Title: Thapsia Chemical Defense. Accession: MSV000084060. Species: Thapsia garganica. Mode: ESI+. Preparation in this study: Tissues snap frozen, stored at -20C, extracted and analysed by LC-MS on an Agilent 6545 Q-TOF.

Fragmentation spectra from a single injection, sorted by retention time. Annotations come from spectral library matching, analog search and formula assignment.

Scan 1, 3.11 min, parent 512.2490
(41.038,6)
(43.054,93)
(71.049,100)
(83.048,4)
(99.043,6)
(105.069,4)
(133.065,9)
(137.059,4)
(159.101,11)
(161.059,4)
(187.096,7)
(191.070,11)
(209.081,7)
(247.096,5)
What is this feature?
Likely formula C25H34O10 ([M+NH4]+, ion C25H38NO10+). Likely class: Benzodioxoles. Confidence 0.99.
Annotated peaks: 41.038 = C3H5+; 43.054 = C3H7+; 71.049 = C4H7O+; 83.048 = C5H7O+; 99.043 = C5H7O2+; 105.069 = C8H9+; 133.065 = C9H9O+; 137.059 = C8H9O2+; 159.101 = C8H15O3+; 187.096 = C9H15O4+; 191.070 = C11H11O3+; 209.081 = C11H13O4+; 247.096 = C14H15O4+

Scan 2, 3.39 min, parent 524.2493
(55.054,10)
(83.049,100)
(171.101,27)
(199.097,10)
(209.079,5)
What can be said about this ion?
Likely formula C26H34O10 ([M+NH4]+, ion C26H38NO10+). Likely class: Benzodioxoles. Confidence 1.00.
Structure candidates for C26H34O10 [M+NH4]+, most likely first: 42% Neohelmanthicin A, CC=C(C)C(=O)OC(c1cc(OC)c2c(c1)OCO2)C(C)OC(=O)C(C)(O)C(C)OC(=O)C(C)=CC; 58% not listed
Annotated peaks: 55.054 = C4H7+; 83.049 = C5H7O+; 171.101 = C9H15O3+; 199.097 = C10H15O4+; 209.079 = C11H13O4+

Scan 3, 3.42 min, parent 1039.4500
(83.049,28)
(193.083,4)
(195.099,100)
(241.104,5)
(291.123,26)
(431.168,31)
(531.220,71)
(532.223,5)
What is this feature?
The ion is C52H72NaO20+. Likely class: Benzodioxoles. Confidence 0.99.
Annotated peaks: 83.049 = C5H7O+; 195.099 = C9H16NaO3+; 241.104 = C10H18NaO5+; 291.123 = C16H19O5+

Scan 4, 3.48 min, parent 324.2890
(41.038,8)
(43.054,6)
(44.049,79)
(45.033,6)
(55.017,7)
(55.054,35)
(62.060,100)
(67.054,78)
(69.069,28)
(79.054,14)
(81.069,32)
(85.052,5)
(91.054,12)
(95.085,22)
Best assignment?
N-acylethanolamine; NAE 18:2; C20H37NO2; [M+H]+.
Annotated peaks: 41.038 = C3H5+; 43.054 = C3H7+; 44.049 = C2H6N+; 45.033 = C2H5O+; 55.017 = C3H3O+; 55.054 = C4H7+; 62.060 = C2H8NO+; 67.054 = C5H7+; 69.069 = C5H9+; 79.054 = C6H7+; 81.069 = C6H9+; 91.054 = C7H7+; 95.085 = C7H11+

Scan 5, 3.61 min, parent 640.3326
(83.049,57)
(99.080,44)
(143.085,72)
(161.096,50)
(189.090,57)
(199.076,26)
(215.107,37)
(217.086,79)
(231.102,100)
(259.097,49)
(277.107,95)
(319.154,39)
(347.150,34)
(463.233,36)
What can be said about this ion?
Likely formula C32H46O12 ([M+NH4]+, ion C32H50NO12+). Likely class: Carboxylic acids and derivatives. Confidence 0.97.
Structure candidates for C32H46O12 [M+NH4]+, most likely first: 43% thapsigargicin, CC=C(C)C(=O)OC1C(C)=C2C(C1OC(=O)CCCCC)C(C)(OC(C)=O)CC(OC(=O)CCC)C1(O)C2OC(=O)C1(C)O; 7% CC=C(C)C(=O)OC1C(C)=C2C(C1OC(=O)CCCC)C(C)(OC(C)=O)CC(OC(=O)C(C)CC)C1(O)C2OC(=O)C1(C)O; 50% not listed
Annotated peaks: 83.049 = C5H7O+; 99.080 = C6H11O+; 143.085 = C11H11+; 161.096 = C11H13O+; 189.090 = C12H13O2+; 199.076 = C13H11O2+; 215.107 = C14H15O2+; 217.086 = C13H13O3+; 231.102 = C14H15O3+; 259.097 = C15H15O4+; 277.107 = C15H17O5+; 319.154 = C18H23O5+; 347.150 = C19H23O6+; 463.233 = C25H35O8+

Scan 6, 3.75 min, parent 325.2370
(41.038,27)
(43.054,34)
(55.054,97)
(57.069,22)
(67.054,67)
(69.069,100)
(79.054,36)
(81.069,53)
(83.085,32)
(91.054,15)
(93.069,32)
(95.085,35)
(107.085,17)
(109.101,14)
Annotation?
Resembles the [M+H-H2O]+ spectrum of Prostaglandin H1 (CCCCCC(O)C=CC1C2CC(OO2)C1CCCCCCC(=O)O, m/z 337.2373); the precursor differs by -C. That gives C19H33O4+. The formula is firmer than the structure.
Annotated peaks: 43.054 = C3H7+; 55.054 = C4H7+; 57.069 = C4H9+; 67.054 = C5H7+; 69.069 = C5H9+; 79.054 = C6H7+; 81.069 = C6H9+; 83.085 = C6H11+; 91.054 = C7H7+; 93.069 = C7H9+; 95.085 = C7H11+; 107.085 = C8H11+; 109.101 = C8H13+

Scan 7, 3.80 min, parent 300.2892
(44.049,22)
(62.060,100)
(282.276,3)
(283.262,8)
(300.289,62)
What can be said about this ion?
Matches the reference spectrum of Palmitoylethanolamide. Formula C18H37NO2, ion [M+H]+, structure C(CCCC)CCCCCCCCCCC(=O)NCCO. Chain isomers are possible. Belongs to Organic acids and derivatives > Carboximidic acids and derivatives.
Annotated peaks: 44.049 = C2H6N+; 62.060 = C2H8NO+; 283.262 = C18H35O2+ loss of NH3; 300.289 = C18H38NO2+ precursor

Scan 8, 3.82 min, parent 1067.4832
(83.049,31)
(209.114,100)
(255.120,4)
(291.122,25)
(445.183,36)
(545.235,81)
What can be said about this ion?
The ion is C54H76NaO20+. Likely class: Benzodioxoles. Confidence 0.93.
Annotated peaks: 83.049 = C5H7O+; 209.114 = C10H18NaO3+

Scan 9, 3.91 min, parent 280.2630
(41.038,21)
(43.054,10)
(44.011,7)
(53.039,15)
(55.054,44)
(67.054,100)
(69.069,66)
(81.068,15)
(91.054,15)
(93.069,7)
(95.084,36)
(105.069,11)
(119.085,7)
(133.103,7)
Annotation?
The ion is C18H34NO+. Confidence 1.00.
Annotated peaks: 41.038 = C3H5+; 43.054 = C3H7+; 53.039 = C4H5+; 55.054 = C4H7+; 67.054 = C5H7+; 69.069 = C5H9+; 91.054 = C7H7+; 93.069 = C7H9+; 95.084 = C7H11+; 105.069 = C8H9+; 119.085 = C9H11+

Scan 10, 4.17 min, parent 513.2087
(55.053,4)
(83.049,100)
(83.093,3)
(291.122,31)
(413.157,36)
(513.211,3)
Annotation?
Likely formula C26H34O9 ([M+Na]+, ion C26H34NaO9+). Likely class: Benzodioxoles. Confidence 0.95.
Annotated peaks: 83.049 = C5H7O+; 291.122 = C16H19O5+; 513.211 = C26H34NaO9+ precursor

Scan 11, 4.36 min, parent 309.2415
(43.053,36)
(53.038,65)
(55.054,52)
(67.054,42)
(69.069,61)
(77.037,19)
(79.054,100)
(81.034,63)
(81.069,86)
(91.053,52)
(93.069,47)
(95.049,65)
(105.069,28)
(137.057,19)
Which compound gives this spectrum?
Likely formula C19H32O3 ([M+H]+, ion C19H33O3+). Confidence 0.97.
Annotated peaks: 43.053 = C3H7+; 53.038 = C4H5+; 55.054 = C4H7+; 67.054 = C5H7+; 69.069 = C5H9+; 79.054 = C6H7+; 81.034 = C5H5O+; 81.069 = C6H9+; 91.053 = C7H7+; 93.069 = C7H9+; 95.049 = C6H7O+; 105.069 = C8H9+

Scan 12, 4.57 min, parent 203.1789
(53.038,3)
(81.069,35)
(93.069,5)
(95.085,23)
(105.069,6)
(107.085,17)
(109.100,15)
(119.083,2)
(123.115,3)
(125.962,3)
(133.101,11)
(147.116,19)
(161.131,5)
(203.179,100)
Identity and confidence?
The ion is C15H23+. Confidence 1.00.
Annotated peaks: 53.038 = C4H5+; 81.069 = C6H9+; 93.069 = C7H9+; 95.085 = C7H11+; 105.069 = C8H9+ loss of C7H14; 107.085 = C8H11+ loss of C7H12; 109.100 = C8H13+ loss of C7H10; 123.115 = C9H15+ loss of C6H8; 133.101 = C10H13+ loss of C5H10; 147.116 = C11H15+ loss of C4H8; 161.131 = C12H17+ loss of C3H6; 203.179 = C15H23+ precursor

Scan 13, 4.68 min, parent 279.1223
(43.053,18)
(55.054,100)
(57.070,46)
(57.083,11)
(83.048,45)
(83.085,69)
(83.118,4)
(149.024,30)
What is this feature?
Likely formula C15H18O5 ([M+H]+, ion C15H19O5+). Confidence 0.92.
Annotated peaks: 43.053 = C3H7+; 55.054 = C4H7+; 57.070 = C4H9+; 83.048 = C5H7O+; 83.085 = C6H11+; 149.024 = C8H5O3+

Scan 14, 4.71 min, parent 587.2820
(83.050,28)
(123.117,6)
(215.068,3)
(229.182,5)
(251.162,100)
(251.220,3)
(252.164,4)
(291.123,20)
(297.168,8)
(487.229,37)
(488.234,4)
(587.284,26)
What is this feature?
Likely formula C30H44O10 ([M+Na]+, ion C30H44NaO10+). Likely class: Benzodioxoles. Confidence 0.97.
Annotated peaks: 83.050 = C5H7O+; 123.117 = C9H15+; 291.123 = C16H19O5+; 587.284 = C30H44NaO10+ precursor

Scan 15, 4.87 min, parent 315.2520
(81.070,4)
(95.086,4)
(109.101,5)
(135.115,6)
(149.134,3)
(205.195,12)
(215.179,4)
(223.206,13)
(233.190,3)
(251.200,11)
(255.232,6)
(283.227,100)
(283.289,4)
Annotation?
Likely formula C18H34O4 ([M+H]+, ion C18H35O4+). Likely class: Fatty Acyls. Confidence 0.99.
Structure candidates for C18H34O4 [M+H]+, most likely first: 48% Dimethyl hexadecanedioate, COC(=O)CCCCCCCCCCCCCCC(=O)OC; 52% not listed
Annotated peaks: 81.070 = C6H9+; 109.101 = C8H13+; 205.195 = C15H25+; 223.206 = C15H27O+ loss of C3H8O3; 251.200 = C16H27O2+ loss of C2H8O2; 255.232 = C16H31O2+ loss of C2H4O2; 283.227 = C17H31O3+ loss of CH4O

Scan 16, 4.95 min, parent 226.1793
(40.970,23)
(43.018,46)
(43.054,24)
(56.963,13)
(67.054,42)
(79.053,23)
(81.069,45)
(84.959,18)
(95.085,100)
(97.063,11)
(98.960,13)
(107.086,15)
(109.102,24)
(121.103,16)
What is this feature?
The ion is C13H24NO2+. Confidence 0.96.
Annotated peaks: 43.018 = C2H3O+; 43.054 = C3H7+; 67.054 = C5H7+; 79.053 = C6H7+; 81.069 = C6H9+; 95.085 = C7H11+; 107.086 = C8H11+

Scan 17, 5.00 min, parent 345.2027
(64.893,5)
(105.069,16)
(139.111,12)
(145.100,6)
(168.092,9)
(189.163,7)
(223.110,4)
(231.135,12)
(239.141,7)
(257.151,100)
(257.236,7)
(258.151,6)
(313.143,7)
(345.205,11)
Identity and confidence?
Likely formula C19H30O4 ([M+Na]+, ion C19H30NaO4+). Likely class: Prenol lipids. Confidence 0.95.
Structure candidates for C19H30O4 [M+Na]+, most likely first: 16% C=C(CCC=C(C)CO)C1CC=C(CO)C(OC(=O)C(C)C)C1; 10% C=C(CCC=C(C)CO)C1CC=C(COC(=O)C(C)C)C(O)C1; 9% CC1=CC(=O)C2(C)CCC(O)(C(C)C)C2C(OC(=O)C(C)C)C1; 65% not listed
Annotated peaks: 105.069 = C8H9+; 139.111 = C9H15O+; 145.100 = C11H13+; 189.163 = C14H21+; 231.135 = C13H20NaO2+; 345.205 = C19H30NaO4+ precursor

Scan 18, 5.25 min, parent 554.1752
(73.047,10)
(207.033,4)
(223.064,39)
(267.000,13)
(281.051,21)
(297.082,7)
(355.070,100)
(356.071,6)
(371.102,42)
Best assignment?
Not annotated.

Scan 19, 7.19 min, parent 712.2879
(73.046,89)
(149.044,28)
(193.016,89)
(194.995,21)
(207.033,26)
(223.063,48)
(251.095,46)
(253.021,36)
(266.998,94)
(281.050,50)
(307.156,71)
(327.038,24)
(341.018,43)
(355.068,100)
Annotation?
Unassigned.

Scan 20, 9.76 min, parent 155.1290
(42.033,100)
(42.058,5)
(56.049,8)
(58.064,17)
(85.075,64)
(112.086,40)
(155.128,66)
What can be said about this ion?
Likely formula C7H14N4 ([M+H]+, ion C7H15N4+). Confidence 0.97.
Structure candidates for C7H14N4 [M+H]+, most likely first: 26% 1,3,6,8-tetrazatricyclo[4.3.1.13,8]undecane, C1CN2CN3CN1CN(C2)C3; 9% 2-methyl-1,3,5,7-tetrazatricyclo[3.3.1.13,7]decane, CC1N2CN3CN(C2)CN1C3; 4% CN1CN2CC(=N)CN(C1)C2 (in silico); 61% not listed
Annotated peaks: 42.033 = C2H4N+; 56.049 = C3H6N+ loss of C4H9N3; 58.064 = C3H8N+ loss of C4H7N3; 85.075 = C4H9N2+ loss of C3H6N2; 112.086 = C5H10N3+ loss of C2H5N; 155.128 = C7H15N4+ precursor
